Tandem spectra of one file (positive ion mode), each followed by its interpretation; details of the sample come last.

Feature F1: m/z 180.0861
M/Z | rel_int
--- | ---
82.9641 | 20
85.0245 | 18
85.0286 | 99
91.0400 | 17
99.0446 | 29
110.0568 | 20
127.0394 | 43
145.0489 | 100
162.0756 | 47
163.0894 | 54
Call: Composition C6H14NO5+; not identified further. Estimated probability 0.95. RT = 8.4 min Collision energy 35.
Candidates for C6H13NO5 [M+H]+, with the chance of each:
- 3-amino-3,4,5,6-tetrahydroxyhexanal, NC(O)(CC=O)C(O)C(O)CO (0.04)
- 3-amino-2,3,5,6-tetrahydroxyhexanal, NC(O)(CC(O)CO)C(O)C=O (0.04)
- 6-amino-3,4,5,6-tetrahydroxyhexanal, NC(O)C(O)C(O)C(O)CC=O (0.04)
- none of these (0.88)
Fragment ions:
- 85.0286 = C4H5O2+ (C2H9NO3 lost)
- 99.0446 = C5H7O2+ (CH7NO3 lost)
- 127.0394 = C6H7O3+ (2 H2O + NH3 lost)
- 145.0489 = C6H9O4+ (H2O + NH3 lost)
- 162.0756 = C6H12NO4+ (H2O lost)

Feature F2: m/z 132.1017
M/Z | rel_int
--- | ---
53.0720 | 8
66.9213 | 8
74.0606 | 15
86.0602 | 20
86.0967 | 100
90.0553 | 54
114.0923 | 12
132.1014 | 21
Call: C6H14NO2+; most likely C6H13NO2 as [M+H]+. No structure assigned. Estimated probability 0.97. RT = 9.4 min Collision energy 35.
Candidates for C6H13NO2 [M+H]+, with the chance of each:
- Leucine, CC(C)CC(N)C(=O)O (0.27)
- Isoleucine, CCC(C)C(N)C(=O)O (0.06)
- none of these (0.67)
Fragment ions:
- 74.0606 = C3H8NO+ (C3H6O lost)
- 86.0602 = C4H8NO+ (C2H6O lost)
- 86.0967 = C5H12N+ (CH2O2 lost)
- 90.0553 = C3H8NO2+ (C3H6 lost)
- 114.0923 = C6H12NO+ (H2O lost)
- 132.1014 = precursor

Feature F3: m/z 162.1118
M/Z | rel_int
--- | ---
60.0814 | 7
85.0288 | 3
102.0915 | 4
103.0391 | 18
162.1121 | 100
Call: Composition C7H16NO3+; not identified further. Estimated probability 1.00. RT = 6.5 min Collision energy 35.
Fragment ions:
- 60.0814 = C3H10N+ (C4H6O3 lost)
- 85.0288 = C4H5O2+ (C3H11NO lost)
- 102.0915 = C5H12NO+ (C2H4O2 lost)
- 103.0391 = C4H7O3+ (C3H9N lost)
- 162.1121 = precursor

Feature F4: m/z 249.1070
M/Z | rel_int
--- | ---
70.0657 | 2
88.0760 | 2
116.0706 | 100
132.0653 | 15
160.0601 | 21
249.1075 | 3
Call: C9H17N2O6+; most likely C9H16N2O6 as [M+H]+. No structure assigned. Likely class: Carboxylic acids and derivatives. Estimated probability 0.99. RT = 7.7 min Collision energy 35.
Candidates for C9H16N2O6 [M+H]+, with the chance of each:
- 2-[2-[bis(carboxymethyl)amino]ethyl-methylamino]acetic acid, CN(CCN(CC(=O)O)CC(=O)O)CC(=O)O (0.49)
- CC(NCCN(CC(=O)O)CC(=O)O)C(=O)O (in silico) (0.06)
- none of these (0.45)
Fragment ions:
- 116.0706 = C5H10NO2+ (C4H7NO4 lost)
- 132.0653 = C5H10NO3+ (C4H7NO3 lost)
- 160.0601 = C6H10NO4+ (C3H7NO2 lost)
- 249.1075 = precursor

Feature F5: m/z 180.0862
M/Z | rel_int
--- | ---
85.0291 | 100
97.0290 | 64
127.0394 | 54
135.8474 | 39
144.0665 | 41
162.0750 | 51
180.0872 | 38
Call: C6H14NO5+; most likely C6H13NO5 as [M+H]+. No structure assigned. Estimated probability 0.95. RT = 8.7 min Collision energy 35.
Candidates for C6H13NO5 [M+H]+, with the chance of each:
- 2-amino-3,4,5,6-tetrahydroxyhexanal, NC(C=O)C(O)C(O)C(O)CO (0.30)
- Glucosamine, NC1C(O)OC(CO)C(O)C1O (0.11)
- 2-amino-6-(hydroxymethyl)oxane-3,4,5-triol, NC1OC(CO)C(O)C(O)C1O (0.09)
- Kanosamine, NC(C(O)C=O)C(O)C(O)CO (0.09)
- none of these (0.41)
Fragment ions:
- 85.0291 = C4H5O2+ (C2H9NO3 lost)
- 97.0290 = C5H5O2+ (CH9NO3 lost)
- 127.0394 = C6H7O3+ (2 H2O + NH3 lost)
- 162.0750 = C6H12NO4+ (H2O lost)
- 180.0872 = precursor

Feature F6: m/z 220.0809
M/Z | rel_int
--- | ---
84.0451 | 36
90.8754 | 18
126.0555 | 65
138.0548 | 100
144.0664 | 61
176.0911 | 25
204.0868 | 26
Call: Composition C8H14NO6+; not identified further. Likely class: Organooxygen compounds. Estimated probability 0.97. RT = 6.6 min Collision energy 35.
Candidates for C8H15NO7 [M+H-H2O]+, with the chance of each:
- CC(=O)NC1C(OO)OC(CO)C(O)C1O (0.11)
- CC(=O)NC1C(O)OC(CO)C(O)C1OO (in silico) (0.03)
- none of these (0.86)
Fragment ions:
- 84.0451 = C4H6NO+ (C4H8O5 lost)
- 126.0555 = C6H8NO2+ (C2H6O4 lost)
- 138.0548 = C7H8NO2+ (CH6O4 lost)
- 144.0664 = C6H10NO3+ (C2H4O3 lost)
- 176.0911 = C7H14NO4+ (CO2 lost)

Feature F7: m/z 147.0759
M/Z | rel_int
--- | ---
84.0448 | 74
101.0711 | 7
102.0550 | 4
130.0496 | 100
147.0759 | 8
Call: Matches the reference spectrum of Glutamine. Formula C5H10N2O3, ion [M+H]+, structure N=C(O)CCC(N)C(=O)O. Class: Carboxylic acids and derivatives. RT = 7.2 min Collision energy 35.
Fragment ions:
- 84.0448 = C4H6NO+ (CH5NO2 lost)
- 101.0711 = C4H9N2O+ (CH2O2 lost)
- 102.0550 = C4H8NO2+ (CH3NO lost)
- 130.0496 = C5H8NO3+ (NH3 lost)
- 147.0759 = precursor

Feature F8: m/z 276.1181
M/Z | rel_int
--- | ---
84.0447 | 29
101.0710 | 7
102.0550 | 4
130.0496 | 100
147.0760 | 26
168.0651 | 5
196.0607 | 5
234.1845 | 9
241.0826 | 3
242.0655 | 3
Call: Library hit: gamma-Glutamylglutamine; C10H17N3O6; [M+H]+; NC(=O)CCC(NC(=O)CCC(N)C(=O)O)C(=O)O. The spectrum does not separate it from Glu-Gln (NC(=O)CCC(NC(=O)C(N)CCC(=O)O)C(=O)O). RT = 8.5 min Collision energy 35.
Fragment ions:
- 84.0447 = C4H6NO+ (C6H12N2O5 lost)
- 101.0710 = C4H9N2O+ (C6H9NO5 lost)
- 102.0550 = C4H8NO2+ (C6H10N2O4 lost)
- 130.0496 = C5H8NO3+ (C5H10N2O3 lost)
- 147.0760 = C5H11N2O3+ (C5H7NO3 lost)
- 168.0651 = C8H10NO3+ (C2H8N2O3 lost)
- 196.0607 = C9H10NO4+ (CH8N2O2 lost)
- 241.0826 = C10H13N2O5+ (H2O + NH3 lost)

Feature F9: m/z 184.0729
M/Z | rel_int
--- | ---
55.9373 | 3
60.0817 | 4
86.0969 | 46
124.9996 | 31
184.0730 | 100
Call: [M]+ of C5H15NO4P: Phosphocholine, C[N+](C)(C)CCOP(=O)([O-])O. Estimated probability 0.96. RT = 8.6 min Collision energy 35.
Candidates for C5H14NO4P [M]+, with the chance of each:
- Phosphocholine, C[N+](C)(C)CCOP(=O)([O-])O (0.96)
- none of these (0.04)
Fragment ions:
- 60.0817 = C3H10N+ protonated trimethylamine
- 86.0969 = C5H12N+ (H3PO4 lost)
- 124.9996 = C2H6O4P+ (C3H9N lost)
- 184.0730 = precursor

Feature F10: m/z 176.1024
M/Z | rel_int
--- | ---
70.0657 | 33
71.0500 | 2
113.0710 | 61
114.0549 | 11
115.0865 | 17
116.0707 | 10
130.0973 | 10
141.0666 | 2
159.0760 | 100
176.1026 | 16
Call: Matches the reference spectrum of Citrulline. Formula C6H13N3O3, ion [M+H]+, structure NC(=O)NCCCC(N)C(=O)O. Compound class: Carboxylic acids and derivatives. RT = 7.9 min Collision energy 35.
Fragment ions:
- 70.0657 = C4H8N+ (C2H6N2O3 lost)
- 113.0710 = C5H9N2O+ (CH5NO2 lost)
- 114.0549 = C5H8NO2+ (CH6N2O lost)
- 115.0865 = C5H11N2O+ (CH3NO2 lost)
- 116.0707 = C5H10NO2+ (piece *CCCC(N)C(=O)O)
- 130.0973 = C5H12N3O+ (CH2O2 lost)
- 141.0666 = C6H9N2O2+ (H2O + NH3 lost)
- 159.0760 = C6H11N2O3+ (NH3 lost)
- 176.1026 = precursor

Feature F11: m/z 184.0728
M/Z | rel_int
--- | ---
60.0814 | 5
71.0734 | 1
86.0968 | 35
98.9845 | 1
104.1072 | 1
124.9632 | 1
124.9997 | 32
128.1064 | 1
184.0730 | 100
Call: Composition C5H15NO4P+; not identified further. Estimated probability 1.00. RT = 8.3 min Collision energy 35.
Fragment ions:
- 60.0814 = C3H10N+ (C2H5O4P lost)
- 86.0968 = C5H12N+ (H3PO4 lost)
- 104.1072 = C5H14NO+ (HPO3 lost)
- 124.9997 = C2H6O4P+ (C3H9N lost)
- 184.0730 = precursor

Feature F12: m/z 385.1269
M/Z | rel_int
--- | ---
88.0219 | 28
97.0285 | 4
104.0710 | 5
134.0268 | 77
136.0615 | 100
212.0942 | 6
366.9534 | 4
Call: [M+H]+ of C14H20N6O5S: S-adenosylhomocysteine, Nc1ncnc2c1ncn2C1OC(CSCCC(N)C(=O)O)C(O)C1O. Likely class: 5'-deoxyribonucleosides. Estimated probability 0.91. RT = 6.5 min Collision energy 40.
Candidates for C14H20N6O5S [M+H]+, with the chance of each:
- S-adenosylhomocysteine, Nc1ncnc2c1ncn2C1OC(CSCCC(N)C(=O)O)C(O)C1O (0.91)
- none of these (0.09)
Fragment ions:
- 88.0219 = C3H6NS+
- 97.0285 = C5H5O2+
- 104.0710 = C4H10NO2+ (piece *CCC(N)C(=O)O)
- 134.0268 = C4H8NO2S+ (piece *SCCC(N)C(=O)O)
- 136.0615 = C5H6N5+ protonated adenine

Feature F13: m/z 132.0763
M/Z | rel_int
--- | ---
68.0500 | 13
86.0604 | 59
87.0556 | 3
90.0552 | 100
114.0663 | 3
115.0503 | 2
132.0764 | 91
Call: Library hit: Creatine; C4H9N3O2; [M+H]+; CN(CC(=O)O)C(=N)N. Stereochemistry is not determined. Class: Organic acids and derivatives > Carboxylic acids and derivatives. RT = 7.0 min Collision energy 35.
Fragment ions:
- 87.0556 = C3H7N2O+ (CH3NO lost)
- 90.0552 = C3H8NO2+ (CH2N2 lost)
- 114.0663 = C4H8N3O+ (H2O lost)
- 115.0503 = C4H7N2O2+ (NH3 lost)
- 132.0764 = precursor

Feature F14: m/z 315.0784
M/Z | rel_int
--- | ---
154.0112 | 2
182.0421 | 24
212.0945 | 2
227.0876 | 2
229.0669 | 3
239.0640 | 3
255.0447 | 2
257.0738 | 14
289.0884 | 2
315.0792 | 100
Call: [M+Na]+ of C10H16N2O8. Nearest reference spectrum EDTA, O=C(O)CN(CCN(CC(=O)O)CC(=O)O)CC(=O)O; the fit is partial, so an isomer is as likely. Class: Carboxylic acids and derivatives. RT = 7.7 min Collision energy 35.
Fragment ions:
- 154.0112 = C4H5NNaO4+ (C6H11NO4 lost)
- 182.0421 = C6H9NNaO4+ (C4H7NO4 lost)
- 239.0640 = C8H12N2NaO5+ (C2H4O3 lost)
- 257.0738 = C8H14N2NaO6+ (C2H2O2 lost)
- 315.0792 = precursor

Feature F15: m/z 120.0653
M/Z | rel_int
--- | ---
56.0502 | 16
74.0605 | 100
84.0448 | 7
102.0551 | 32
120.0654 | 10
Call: C4H10NO3+; most likely C4H9NO3 as [M+H]+. No structure assigned. Likely class: Carboxylic acids and derivatives. Estimated probability 1.00. RT = 7.2 min Collision energy 35.
Candidates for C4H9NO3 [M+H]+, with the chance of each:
- threonine, CC(O)C(N)C(=O)O (0.16)
- none of these (0.84)
Fragment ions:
- 56.0502 = C3H6N+ (CH2O2 + H2O lost)
- 74.0605 = C3H8NO+ (CH2O2 lost)
- 84.0448 = C4H6NO+ (2 H2O lost)
- 102.0551 = C4H8NO2+ (H2O lost)
- 120.0654 = precursor

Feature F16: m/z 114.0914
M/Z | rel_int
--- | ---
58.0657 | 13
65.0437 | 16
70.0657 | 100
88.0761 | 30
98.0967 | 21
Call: Composition C6H12NO+; not identified further. Estimated probability 0.99. RT = 9.2 min Collision energy 35.
Candidates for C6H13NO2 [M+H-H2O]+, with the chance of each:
- 4-(2-Hydroxyethyl)morpholine, OCCN1CCOCC1 (0.30)
- none of these (0.70)
Fragment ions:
- 58.0657 = C3H8N+ (C3H4O lost)
- 70.0657 = C4H8N+ (C2H4O lost)
- 88.0761 = C4H10NO+ (C2H2 lost)

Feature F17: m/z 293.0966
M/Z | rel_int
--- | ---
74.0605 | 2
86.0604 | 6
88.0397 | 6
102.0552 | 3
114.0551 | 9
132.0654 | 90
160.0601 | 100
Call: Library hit: EDTA; C10H16N2O8; [M+H]+; O=C(O)CN(CCN(CC(=O)O)CC(=O)O)CC(=O)O. Belongs to Organic acids and derivatives > Carboxylic acids and derivatives. RT = 7.7 min Collision energy 35.
Fragment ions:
- 74.0605 = C3H8NO+
- 86.0604 = C4H8NO+
- 88.0397 = C3H6NO2+
- 102.0552 = C4H8NO2+ (C6H9NO6 lost)
- 114.0551 = C5H8NO2+ (C5H9NO6 lost)
- 132.0654 = C5H10NO3+ (C5H7NO5 lost)
- 160.0601 = C6H10NO4+ (piece *CCN(CC(=O)O)CC(=O)O)

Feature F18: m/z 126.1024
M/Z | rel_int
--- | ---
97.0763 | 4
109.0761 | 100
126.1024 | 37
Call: Composition C6H12N3+; not identified further. Likely class: Organonitrogen compounds. Estimated probability 1.00. RT = 8.6 min Collision energy 35.
Fragment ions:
- 97.0763 = C5H9N2+ (CH3N lost)
- 109.0761 = C6H9N2+ (NH3 lost)
- 126.1024 = precursor

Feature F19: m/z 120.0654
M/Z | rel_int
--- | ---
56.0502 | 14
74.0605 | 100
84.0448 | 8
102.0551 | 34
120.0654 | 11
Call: C4H10NO3+; most likely C4H9NO3 as [M+H]+. No structure assigned. Likely class: Carboxylic acids and derivatives. Estimated probability 1.00. RT = 6.8 min Collision energy 35.
Candidates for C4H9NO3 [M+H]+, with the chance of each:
- threonine, CC(O)C(N)C(=O)O (0.16)
- none of these (0.84)
Fragment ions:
- 56.0502 = C3H6N+ (CH2O2 + H2O lost)
- 74.0605 = C3H8NO+ (CH2O2 lost)
- 84.0448 = C4H6NO+ (2 H2O lost)
- 102.0551 = C4H8NO2+ (H2O lost)
- 120.0654 = precursor

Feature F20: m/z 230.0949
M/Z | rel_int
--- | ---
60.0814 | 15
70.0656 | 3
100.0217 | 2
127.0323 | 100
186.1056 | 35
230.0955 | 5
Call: Level 2: Ergothioneine | C9H15N3O2S | [M+H]+ | C[N+](C)(C)C(Cc1c[nH]c(=S)[nH]1)C(=O)[O-]. (Carboxylic acids and derivatives). RT = 7.2 min Collision energy 35.
Fragment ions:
- 60.0814 = C3H10N+ protonated trimethylamine
- 100.0217 = C4H6NS+ (C5H10N2O2 lost)
- 127.0323 = C5H7N2S+ (C4H9NO2 lost)
- 186.1056 = C8H16N3S+ (CO2 lost)
- 230.0955 = precursor

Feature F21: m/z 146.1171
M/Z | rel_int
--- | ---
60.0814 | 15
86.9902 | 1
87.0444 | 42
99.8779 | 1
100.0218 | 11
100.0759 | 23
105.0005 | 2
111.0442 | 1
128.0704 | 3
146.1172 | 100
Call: Composition C7H16NO2+; not identified further. Estimated probability 1.00. RT = 6.6 min Collision energy 35.
Candidates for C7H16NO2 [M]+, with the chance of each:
- Acetylcholine, CC(=O)OCC[N+](C)(C)C (0.41)
- Deoxycarnitine, C[N+](C)(C)CCCC(=O)O (0.13)
- none of these (0.46)
Fragment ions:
- 60.0814 = C3H10N+ (C4H6O2 lost)
- 87.0444 = C4H7O2+ (C3H9N lost)
- 100.0759 = C5H10NO+ (C2H6O lost)
- 146.1172 = precursor

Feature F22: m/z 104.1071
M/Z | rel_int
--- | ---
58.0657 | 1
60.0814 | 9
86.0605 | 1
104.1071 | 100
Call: [M]+ of C5H14NO: Choline, C[N+](C)(C)CCO. Likely class: Organonitrogen compounds. Estimated probability 0.92. RT = 9.2 min Collision energy 35.
Candidates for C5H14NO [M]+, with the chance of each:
- Choline, C[N+](C)(C)CCO (0.92)
- none of these (0.08)
Fragment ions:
- 58.0657 = C3H8N+ dimethyliminium
- 60.0814 = C3H10N+ protonated trimethylamine
- 104.1071 = precursor

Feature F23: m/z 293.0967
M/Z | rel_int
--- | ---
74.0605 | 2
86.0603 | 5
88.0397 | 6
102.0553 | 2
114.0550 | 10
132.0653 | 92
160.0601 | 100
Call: Putatively EDTA (C10H16N2O8, [M+H]+): O=C(O)CN(CCN(CC(=O)O)CC(=O)O)CC(=O)O. Class: Organic acids and derivatives > Carboxylic acids and derivatives. RT = 8.1 min Collision energy 35.
Fragment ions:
- 74.0605 = C3H8NO+
- 86.0603 = C4H8NO+
- 88.0397 = C3H6NO2+
- 102.0553 = C4H8NO2+ (C6H9NO6 lost)
- 114.0550 = C5H8NO2+ (C5H9NO6 lost)
- 132.0653 = C5H10NO3+ (C5H7NO5 lost)
- 160.0601 = C6H10NO4+ (piece *CCN(CC(=O)O)CC(=O)O)

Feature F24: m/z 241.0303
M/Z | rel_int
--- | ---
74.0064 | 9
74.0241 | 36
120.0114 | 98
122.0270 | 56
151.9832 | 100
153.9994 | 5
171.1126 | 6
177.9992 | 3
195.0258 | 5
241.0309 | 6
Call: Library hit: Cystine; C6H12N2O4S2; [M+H]+; NC(CSSCC(N)C(=O)O)C(=O)O. RT = 8.4 min Collision energy 35.
Fragment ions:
- 74.0064 = C2H4NS+ (C4H9NO4S lost)
- 74.0241 = C2H4NO2+ (C4H9NO2S2 lost)
- 120.0114 = C3H6NO2S+ (C3H7NO2S lost)
- 122.0270 = C3H8NO2S+ (C3H5NO2S lost)
- 151.9832 = C3H6NO2S2+ (C3H7NO2 lost)
- 153.9994 = C3H8NO2S2+ (C3H5NO2 lost)
- 177.9992 = C5H8NO2S2+ (CH5NO2 lost)
- 195.0258 = C5H11N2O2S2+ (CH2O2 lost)
- 241.0309 = precursor

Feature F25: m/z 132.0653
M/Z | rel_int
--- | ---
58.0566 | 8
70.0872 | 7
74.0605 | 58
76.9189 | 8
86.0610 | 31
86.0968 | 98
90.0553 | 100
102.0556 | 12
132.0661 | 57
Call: C5H10NO3+; most likely C5H9NO3 as [M+H]+. No structure assigned. Likely class: Carboxylic acids and derivatives. Estimated probability 0.95. RT = 8.9 min Collision energy 35.
Candidates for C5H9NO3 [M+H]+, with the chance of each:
- N-acetylalanine, CC(=O)NC(C)C(=O)O (0.25)
- none of these (0.75)
Fragment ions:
- 74.0605 = C3H8NO+ (C2H2O2 lost)
- 86.0610 = C4H8NO+ (CH2O2 lost)
- 90.0553 = C3H8NO2+ (C2H2O lost)
- 102.0556 = C4H8NO2+ (CH2O lost)
- 132.0661 = precursor

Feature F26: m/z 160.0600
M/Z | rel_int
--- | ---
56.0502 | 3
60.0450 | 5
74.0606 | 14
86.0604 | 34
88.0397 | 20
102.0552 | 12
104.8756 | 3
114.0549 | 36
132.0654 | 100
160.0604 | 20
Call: Composition C6H10NO4+; not identified further. Estimated probability 1.00. RT = 9.0 min Collision energy 35.
Fragment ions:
- 60.0450 = C2H6NO+ (C4H4O3 lost)
- 74.0606 = C3H8NO+ (C3H2O3 lost)
- 86.0604 = C4H8NO+ (C2H2O3 lost)
- 88.0397 = C3H6NO2+ (C3H4O2 lost)
- 102.0552 = C4H8NO2+ (C2H2O2 lost)
- 114.0549 = C5H8NO2+ (CH2O2 lost)
- 132.0654 = C5H10NO3+ (CO lost)
- 160.0604 = precursor

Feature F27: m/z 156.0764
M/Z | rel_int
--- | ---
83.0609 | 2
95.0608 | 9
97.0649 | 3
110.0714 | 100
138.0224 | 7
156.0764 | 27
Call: [M+H]+ of C6H9N3O2: histidine, NC(Cc1c[nH]cn1)C(=O)O. Likely class: Carboxylic acids and derivatives. Estimated probability 0.95. RT = 6.5 min Collision energy 35.
Candidates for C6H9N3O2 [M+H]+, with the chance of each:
- histidine, NC(Cc1c[nH]cn1)C(=O)O (0.95)
- none of these (0.05)
Fragment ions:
- 95.0608 = C5H7N2+ (CH3NO2 lost)
- 110.0714 = C5H8N3+ histidine immonium
- 156.0764 = precursor

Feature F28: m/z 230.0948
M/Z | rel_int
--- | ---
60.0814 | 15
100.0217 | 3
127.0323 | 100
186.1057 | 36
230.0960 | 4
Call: [M+H]+, C9H15N3O2S, [nH]1cc(CC(C(=O)[O-])[N+](C)(C)C)[nH]c1=S, Ergothioneine [level 2] No standard was run, so an isomer is possible. RT = 7.6 min Collision energy 35.
Fragment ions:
- 60.0814 = C3H10N+ protonated trimethylamine
- 100.0217 = C4H6NS+ (C5H10N2O2 lost)
- 127.0323 = C5H7N2S+ (C4H9NO2 lost)
- 186.1057 = C8H16N3S+ (CO2 lost)
- 230.0960 = precursor

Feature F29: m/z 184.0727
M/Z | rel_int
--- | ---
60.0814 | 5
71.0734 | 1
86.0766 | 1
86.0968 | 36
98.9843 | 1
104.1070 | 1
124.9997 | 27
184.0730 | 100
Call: Composition C5H15NO4P+; not identified further. Estimated probability 1.00. RT = 7.9 min Collision energy 35.
Fragment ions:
- 60.0814 = C3H10N+ (C2H5O4P lost)
- 86.0968 = C5H12N+ (H3PO4 lost)
- 124.9997 = C2H6O4P+ (C3H9N lost)
- 184.0730 = precursor

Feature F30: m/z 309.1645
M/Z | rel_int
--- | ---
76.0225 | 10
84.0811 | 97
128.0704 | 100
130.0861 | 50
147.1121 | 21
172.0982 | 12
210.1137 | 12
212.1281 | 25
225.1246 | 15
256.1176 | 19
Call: C12H24N2O7, [M+H]+: fructosyl-lysine or an isomer (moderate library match). NC(CCCCNCC(=O)C(O)C(O)C(O)CO)C(=O)O. RT = 9.2 min Collision energy 35.
Fragment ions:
- 84.0811 = C5H10N+
- 128.0704 = C6H10NO2+ (C6H15NO5 lost)
- 130.0861 = C6H12NO2+ (C6H13NO5 lost)
- 147.1121 = C6H15N2O2+ (C6H10O5 lost)
- 212.1281 = C11H18NO3+ (CH7NO4 lost)
- 225.1246 = C11H17N2O3+ (CH8O4 lost)

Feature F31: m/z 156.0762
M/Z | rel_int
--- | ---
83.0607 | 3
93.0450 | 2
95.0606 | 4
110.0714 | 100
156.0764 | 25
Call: [M+H]+ of C6H9N3O2: histidine, NC(Cc1c[nH]cn1)C(=O)O. Likely class: Carboxylic acids and derivatives. Estimated probability 0.91. RT = 6.9 min Collision energy 35.
Candidates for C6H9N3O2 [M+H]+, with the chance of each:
- histidine, NC(Cc1c[nH]cn1)C(=O)O (0.91)
- none of these (0.09)
Fragment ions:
- 95.0606 = C5H7N2+ (CH3NO2 lost)
- 110.0714 = C5H8N3+ histidine immonium
- 156.0764 = precursor

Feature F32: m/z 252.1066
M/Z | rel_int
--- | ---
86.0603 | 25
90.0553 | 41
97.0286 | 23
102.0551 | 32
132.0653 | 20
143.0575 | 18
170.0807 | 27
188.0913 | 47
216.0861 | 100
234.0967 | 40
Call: C9H18NO7+; most likely C9H17NO7 as [M+H]+. No structure assigned. Estimated probability 0.99. RT = 7.0 min Collision energy 35.
Candidates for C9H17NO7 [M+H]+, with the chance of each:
- N-(1-Deoxy-1-fructosyl)alanine, CC(NCC1(O)OC(CO)C(O)C1O)C(=O)O (0.17)
- N-(1-deoxy-fructopyranos-1-yl)-alanine betaine, CC(NCC1(O)OCC(O)C(O)C1O)C(=O)O (0.11)
- CC(NCC(=O)C(O)C(O)C(O)CO)C(=O)O (0.06)
- CC(NC(C=O)C(O)C(O)C(O)CO)C(=O)O (0.04)
- CC(NC1(CO)OCC(O)C(O)C1O)C(=O)O (0.04)
- none of these (0.58)
Fragment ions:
- 86.0603 = C4H8NO+ (C5H10O6 lost)
- 90.0553 = C3H8NO2+ (C6H10O5 lost)
- 97.0286 = C5H5O2+ (C4H13NO5 lost)
- 102.0551 = C4H8NO2+ (C5H10O5 lost)
- 132.0653 = C5H10NO3+ (C4H8O4 lost)
- 170.0807 = C8H12NO3+ (CH6O4 lost)
- 188.0913 = C8H14NO4+ (CH2O2 + H2O lost)
- 216.0861 = C9H14NO5+ (2 H2O lost)
- 234.0967 = C9H16NO6+ (H2O lost)

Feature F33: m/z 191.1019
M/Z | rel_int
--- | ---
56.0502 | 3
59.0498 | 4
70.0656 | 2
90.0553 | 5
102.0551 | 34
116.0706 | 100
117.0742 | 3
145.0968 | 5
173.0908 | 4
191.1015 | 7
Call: C7H15N2O4+; most likely C7H14N2O4 as [M+H]+. No structure assigned. Likely class: Carboxylic acids and derivatives. Estimated probability 0.99. RT = 6.4 min Collision energy 35.
Candidates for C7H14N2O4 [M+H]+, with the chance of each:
- 2-[2-[carboxymethyl(methyl)amino]ethylamino]acetic acid, CN(CCNCC(=O)O)CC(=O)O (in silico) (0.11)
- CC(NCCNCC(=O)O)C(=O)O (in silico) (0.06)
- none of these (0.83)
Fragment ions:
- 90.0553 = C3H8NO2+ (C4H7NO2 lost)
- 102.0551 = C4H8NO2+ (C3H7NO2 lost)
- 116.0706 = C5H10NO2+ (C2H5NO2 lost)
- 145.0968 = C6H13N2O2+ (CH2O2 lost)
- 191.1015 = precursor

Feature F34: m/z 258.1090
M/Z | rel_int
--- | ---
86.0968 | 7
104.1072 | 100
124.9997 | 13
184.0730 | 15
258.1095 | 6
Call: Level 2: Glycero-3-phosphocholine | C8H20NO6P | [M+H]+ | C[N+](C)(C)CCOP(=O)([O-])OCC(O)CO. (Glycerophospholipids). RT = 7.1 min Collision energy 35.
Fragment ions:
- 86.0968 = C5H12N+ (C3H9O6P lost)
- 104.1072 = C5H14NO+ (C3H7O5P lost)
- 124.9997 = C2H6O4P+ (C6H15NO2 lost)
- 184.0730 = C5H15NO4P+ (C3H6O2 lost)
- 258.1095 = precursor

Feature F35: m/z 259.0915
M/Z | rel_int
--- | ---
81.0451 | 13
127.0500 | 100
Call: C10H15N2O6+; most likely C10H14N2O6 as [M+H]+. No structure assigned. Estimated probability 0.97. RT = 6.6 min Collision energy 35.
Candidates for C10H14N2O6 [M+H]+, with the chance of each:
- Imidazoleacetic acid riboside, O=C(O)Cc1cn(C2OC(CO)C(O)C2O)cn1 (0.45)
- none of these (0.55)
Fragment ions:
- 81.0451 = C4H5N2+ (C6H10O6 lost)
- 127.0500 = C5H7N2O2+ (C5H8O4 lost)

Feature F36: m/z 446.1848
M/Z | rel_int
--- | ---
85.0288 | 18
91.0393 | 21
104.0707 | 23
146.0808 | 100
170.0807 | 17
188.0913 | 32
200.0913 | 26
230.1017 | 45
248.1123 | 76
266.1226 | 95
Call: C16H32NO13+; most likely C16H31NO13 as [M+H]+. No structure assigned. Likely class: Organooxygen compounds. Estimated probability 0.99. RT = 7.6 min Collision energy 35.
Fragment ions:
- 85.0288 = C4H5O2+
- 91.0393 = C3H7O3+
- 104.0707 = C4H10NO2+
- 146.0808 = C6H12NO3+
- 170.0807 = C8H12NO3+
- 188.0913 = C8H14NO4+
- 200.0913 = C9H14NO4+
- 230.1017 = C10H16NO5+
- 248.1123 = C10H18NO6+ (C6H14O7 lost)
- 266.1226 = C10H20NO7+ (C6H12O6 lost)

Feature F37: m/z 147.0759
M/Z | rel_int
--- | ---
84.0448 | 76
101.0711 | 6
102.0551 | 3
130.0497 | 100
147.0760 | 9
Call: [M+H]+, C5H10N2O3, N=C(O)CCC(N)C(=O)O, Glutamine [level 2]. RT = 7.6 min Collision energy 35.
Fragment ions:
- 84.0448 = C4H6NO+ (CH5NO2 lost)
- 101.0711 = C4H9N2O+ (CH2O2 lost)
- 102.0551 = C4H8NO2+ (CH3NO lost)
- 130.0497 = C5H8NO3+ (NH3 lost)
- 147.0760 = precursor

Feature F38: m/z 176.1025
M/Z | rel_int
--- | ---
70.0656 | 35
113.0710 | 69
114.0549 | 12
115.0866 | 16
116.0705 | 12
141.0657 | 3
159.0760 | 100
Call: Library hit: Citrulline; C6H13N3O3; [M+H]+; OC(=O)C(N)CCCNC(N)=O. RT = 8.2 min Collision energy 35.
Fragment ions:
- 70.0656 = C4H8N+ (C2H6N2O3 lost)
- 113.0710 = C5H9N2O+ (CH5NO2 lost)
- 114.0549 = C5H8NO2+ (CH6N2O lost)
- 115.0866 = C5H11N2O+ (CH3NO2 lost)
- 116.0705 = C5H10NO2+ (piece *CCCC(N)C(=O)O)
- 141.0657 = C6H9N2O2+ (H2O + NH3 lost)
- 159.0760 = C6H11N2O3+ (NH3 lost)

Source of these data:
Organism: Mus musculus
Acquired on: Thermo Q Exactive Orbitrap
Study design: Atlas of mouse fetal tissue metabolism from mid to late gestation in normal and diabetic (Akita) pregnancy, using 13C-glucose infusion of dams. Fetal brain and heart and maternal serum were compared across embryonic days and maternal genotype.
Sample: material: maternal serum; treatment: 13C-glucose infusion of dam for 3 hours; health: diabetic pregnancy (hyperglycemic); genotype: Akita diabetic dam; time: embryonic day 18
Dataset: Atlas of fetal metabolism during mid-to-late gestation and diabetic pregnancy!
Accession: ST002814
